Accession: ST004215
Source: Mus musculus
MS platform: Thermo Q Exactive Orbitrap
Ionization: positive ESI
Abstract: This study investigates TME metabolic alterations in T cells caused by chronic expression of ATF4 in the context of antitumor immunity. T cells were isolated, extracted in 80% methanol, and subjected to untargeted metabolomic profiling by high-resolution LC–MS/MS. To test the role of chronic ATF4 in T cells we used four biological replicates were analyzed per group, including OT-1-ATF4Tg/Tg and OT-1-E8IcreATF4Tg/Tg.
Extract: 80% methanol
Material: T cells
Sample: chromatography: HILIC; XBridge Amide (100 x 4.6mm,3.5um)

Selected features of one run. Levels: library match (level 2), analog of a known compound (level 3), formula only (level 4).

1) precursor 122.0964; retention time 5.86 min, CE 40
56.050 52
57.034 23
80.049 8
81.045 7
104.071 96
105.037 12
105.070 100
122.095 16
Ion formula C8H12N+; adduct and structure open. (p = 0.99).
Annotated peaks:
m/z 122.095 C8H12N+ (precursor)
m/z 105.070 C8H9+ loss of NH3
m/z 80.049 C5H6N+ loss of C3H6
m/z 56.050 C3H6N+ loss of C5H6
Structure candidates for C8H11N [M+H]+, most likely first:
0.26 Phenethylamine, NCCc1ccccc1
0.74 not listed

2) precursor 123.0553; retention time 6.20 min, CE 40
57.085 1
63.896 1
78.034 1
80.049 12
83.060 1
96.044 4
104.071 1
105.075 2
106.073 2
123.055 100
Nicotinamide, NC(=O)c1cccnc1; C6H6N2O, [M+H]+. No standard was run. Likely class: Pyridines and derivatives. (p = 0.90).
Annotated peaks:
m/z 123.055 C6H7N2O+ (precursor)
m/z 96.044 C5H6NO+ loss of HCN
m/z 80.049 C5H6N+ loss of HNCO
m/z 78.034 C5H4N+ loss of CH3NO
Structure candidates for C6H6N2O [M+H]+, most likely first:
0.90 Nicotinamide, NC(=O)c1cccnc1
0.10 not listed

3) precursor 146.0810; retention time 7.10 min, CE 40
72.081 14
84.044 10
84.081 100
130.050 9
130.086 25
Ion C6H12NO3+, likely [M+H]+ of C6H11NO3; structure open. (p = 0.87).
Annotated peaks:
m/z 130.050 C5H8NO3+ loss of CH4
m/z 84.081 C5H10N+ loss of CH2O3
m/z 84.044 C4H6NO+ loss of C2H6O2
m/z 72.081 C4H10N+ loss of C2H2O3

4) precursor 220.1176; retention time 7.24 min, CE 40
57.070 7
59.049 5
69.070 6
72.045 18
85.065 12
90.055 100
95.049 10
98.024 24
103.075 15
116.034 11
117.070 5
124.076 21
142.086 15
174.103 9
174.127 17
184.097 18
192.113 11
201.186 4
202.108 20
Neutral formula C9H17NO5 ([M+H]+); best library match pantothenic acid, SMILES CC(C)(CO)C(O)C(=O)NCCC(=O)O. Class: Organooxygen compounds.
Annotated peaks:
m/z 202.108 C9H16NO4+ loss of H2O
m/z 184.097 C9H14NO3+ loss of 2 H2O
m/z 142.086 C7H12NO2+ loss of C2H6O3
m/z 124.076 C7H10NO+ loss of C2H8O4
m/z 116.034 C4H6NO3+ from *C(=O)NCCC(=O)O
m/z 103.075 C5H11O2+ from *C(O)C(C)(C)CO
m/z 98.024 C4H4NO2+ loss of C5H14O3
m/z 95.049 C6H7O+ loss of C3H11NO4
m/z 90.055 C3H8NO2+ loss of C6H10O3
m/z 85.065 C5H9O+ loss of C4H9NO4
m/z 72.045 C3H6NO+ loss of C6H12O4
m/z 69.070 C5H9+ loss of C4H9NO5
m/z 59.049 C3H7O+ loss of C6H11NO4
m/z 57.070 C4H9+ loss of C5H9NO5

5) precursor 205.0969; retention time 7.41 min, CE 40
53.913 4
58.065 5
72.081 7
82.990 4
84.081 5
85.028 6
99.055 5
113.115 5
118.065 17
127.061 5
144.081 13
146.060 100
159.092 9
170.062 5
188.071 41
Formula C11H12N2O2, ion [M+H]+. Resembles Tryptophan (NC(Cc1c[nH]c2ccccc12)C(=O)O) but not peak for peak; possibly an isomer. Alternative with the same formula: O=C(O)CNCc1c[nH]c2ccccc12. Class: Organoheterocyclic compounds > Indoles and derivatives.
Annotated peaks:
m/z 188.071 C11H10NO2+ loss of NH3
m/z 159.092 C10H11N2+ loss of CH2O2
m/z 146.060 C9H8NO+ loss of C2H5NO
m/z 144.081 C10H10N+ loss of CH3NO2
m/z 118.065 C8H8N+ loss of C3H5NO2

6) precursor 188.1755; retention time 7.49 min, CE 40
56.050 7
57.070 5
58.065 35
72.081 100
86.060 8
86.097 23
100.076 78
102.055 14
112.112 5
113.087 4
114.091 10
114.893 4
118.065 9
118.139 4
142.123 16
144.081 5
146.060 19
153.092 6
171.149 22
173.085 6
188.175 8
Tentative: N1-Acetylspermidine (C9H21N3O, [M+H]+), C(CNCCCCN)CNC(C)=O, or a close isomer. (Organic acids and derivatives / Carboximidic acids and derivatives).
Annotated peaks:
m/z 188.175 C9H22N3O+ (precursor)
m/z 171.149 C9H19N2O+ loss of NH3
m/z 114.091 C6H12NO+ loss of C3H10N2
m/z 112.112 C7H14N+ loss of C2H8N2O
m/z 100.076 C5H10NO+ loss of C4H12N2
m/z 86.097 C5H12N+ loss of C4H10N2O
m/z 72.081 C4H10N+ loss of C5H12N2O
m/z 58.065 C3H8N+ loss of C6H14N2O

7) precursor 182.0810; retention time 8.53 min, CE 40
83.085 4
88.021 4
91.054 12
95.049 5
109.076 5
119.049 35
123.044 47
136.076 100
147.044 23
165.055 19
Level 2: Tyrosine | C9H11NO3 | [M+H]+ | NC(Cc1ccc(O)cc1)C(=O)O A positional isomer or stereoisomer could give the same spectrum. Belongs to Carboxylic acids and derivatives.
Annotated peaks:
m/z 165.055 C9H9O3+ loss of NH3
m/z 147.044 C9H7O2+ loss of H2O + NH3
m/z 136.076 C8H10NO+ loss of CH2O2
m/z 123.044 C7H7O2+ loss of C2H5NO
m/z 119.049 C8H7O+ loss of CH5NO2
m/z 95.049 C6H7O+ loss of C3H5NO2
m/z 91.054 C7H7+ loss of C2H5NO3

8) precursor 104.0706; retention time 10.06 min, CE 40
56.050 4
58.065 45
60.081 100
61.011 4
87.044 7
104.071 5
Ion C4H10NO2+, likely [M+H]+ of C4H9NO2; structure open. (p = 0.95).
Annotated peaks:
m/z 104.071 C4H10NO2+ (precursor)
m/z 87.044 C4H7O2+ loss of NH3
m/z 60.081 C3H10N+ loss of CO2
m/z 58.065 C3H8N+ loss of CH2O2
m/z 56.050 C3H6N+ loss of CH4O2
Structure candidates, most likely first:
0.16 gamma-Butyrolactone, O=C1CCCO1 as [M+NH4]+
0.05 N-Ethylglycine, CCNCC(=O)O as [M+H]+
0.04 propylcarbamic acid, CCCNC(=O)O as [M+H]+
0.04 3-amino-1-hydroxybutan-2-one, CC(N)C(=O)CO as [M+H]+
0.03 2-aminobutyric acid, CCC(N)C(=O)O as [M+H]+
0.68 not listed

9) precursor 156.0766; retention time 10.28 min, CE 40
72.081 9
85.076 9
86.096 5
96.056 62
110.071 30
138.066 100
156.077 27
Ion C6H10N3O2+, likely [M+H]+ of C6H9N3O2; structure open. (p = 0.95).
Annotated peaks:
m/z 156.077 C6H10N3O2+ (precursor)
m/z 138.066 C6H8N3O+ loss of H2O
m/z 110.071 C5H8N3+ loss of CH2O2
m/z 96.056 C4H6N3+ loss of C2H4O2
m/z 85.076 C4H9N2+ loss of C2HNO2
m/z 72.081 C4H10N+ loss of C2N2O2

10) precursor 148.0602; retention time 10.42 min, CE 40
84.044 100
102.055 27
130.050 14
Putatively glutamic acid (C5H9NO4, [M+H]+): NC(CCC(=O)O)C(=O)O Stereochemistry is not determined.
Annotated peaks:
m/z 130.050 C5H8NO3+ loss of H2O
m/z 102.055 C4H8NO2+ loss of CH2O2
m/z 84.044 C4H6NO+ loss of CH2O2 + H2O

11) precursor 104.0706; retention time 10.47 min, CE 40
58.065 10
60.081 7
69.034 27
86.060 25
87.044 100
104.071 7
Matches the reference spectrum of gamma-Aminobutyric acid. Formula C4H9NO2, ion [M+H]+, structure NCCCC(=O)O. The isomer 3-aminoisobutanoic acid (CC(CN)C(=O)O) fits about as well. Class: Carboxylic acids and derivatives.
Annotated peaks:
m/z 104.071 C4H10NO2+ (precursor)
m/z 87.044 C4H7O2+ loss of NH3
m/z 86.060 C4H8NO+ loss of H2O
m/z 69.034 C4H5O+ loss of H2O + NH3
m/z 60.081 C3H10N+ loss of CO2

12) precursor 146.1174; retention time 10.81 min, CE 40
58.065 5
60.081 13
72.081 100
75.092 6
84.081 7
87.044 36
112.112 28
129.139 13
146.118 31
Ion formula C7H16NO2+; adduct and structure open. (p = 1.00).
Annotated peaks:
m/z 146.118 C7H16NO2+ (precursor)
m/z 87.044 C4H7O2+ loss of C3H9N
m/z 84.081 C5H10N+ loss of C2H6O2
m/z 72.081 C4H10N+ loss of C3H6O2
m/z 60.081 C3H10N+ loss of C4H6O2
m/z 58.065 C3H8N+ loss of C4H8O2
